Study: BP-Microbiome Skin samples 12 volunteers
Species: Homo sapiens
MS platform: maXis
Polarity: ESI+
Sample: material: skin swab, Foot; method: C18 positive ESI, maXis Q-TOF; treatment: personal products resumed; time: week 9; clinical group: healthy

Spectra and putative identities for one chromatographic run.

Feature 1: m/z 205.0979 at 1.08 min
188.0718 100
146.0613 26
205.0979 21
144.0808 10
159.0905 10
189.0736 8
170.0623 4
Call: C11H12N2O2, seen as [M+H]+. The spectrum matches Tryptophan, NC(Cc1c[nH]c2ccccc12)C(=O)O (MSI level 2). Ambiguous: O=C(O)CNCc1c[nH]c2ccccc12 fits too. Class: Indoles and derivatives.

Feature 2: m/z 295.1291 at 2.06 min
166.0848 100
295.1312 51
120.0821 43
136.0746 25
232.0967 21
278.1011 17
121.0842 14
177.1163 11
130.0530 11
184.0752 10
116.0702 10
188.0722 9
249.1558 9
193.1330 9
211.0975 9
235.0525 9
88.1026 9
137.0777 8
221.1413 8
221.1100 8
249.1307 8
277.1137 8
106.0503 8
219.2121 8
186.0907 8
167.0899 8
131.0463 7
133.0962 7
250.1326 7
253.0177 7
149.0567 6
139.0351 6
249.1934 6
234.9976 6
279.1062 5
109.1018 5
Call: Assigned ions: 278.1011 C14H16NO5+, 232.0967 C13H14NO3+, 166.0848 C9H12NO2+, 136.0746 C8H10NO+. Best structure, with high confidence: Glutamylphenylalanine, NC(CCC(=O)NC(Cc1ccccc1)C(=O)O)C(=O)O (C14H18N2O5, [M+H]+). Class: Carboxylic acids and derivatives.
Candidates for C14H18N2O5 [M+H]+, with the chance of each: Glutamylphenylalanine, NC(CCC(=O)NC(Cc1ccccc1)C(=O)O)C(=O)O, p=100%; not listed, p=0%

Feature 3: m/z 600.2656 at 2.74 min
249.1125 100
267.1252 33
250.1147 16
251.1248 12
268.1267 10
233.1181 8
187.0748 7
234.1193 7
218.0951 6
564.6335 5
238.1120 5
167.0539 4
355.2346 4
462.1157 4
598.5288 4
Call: Main product ions: 249.1125 C14H17O4+, 233.1181 C14H17O3+, 218.0951 C16H12N+, 187.0748 C12H11O2+, 167.0539 C5H11O6+. The ion is C28H42NO13+. Class: Lignan glycosides.
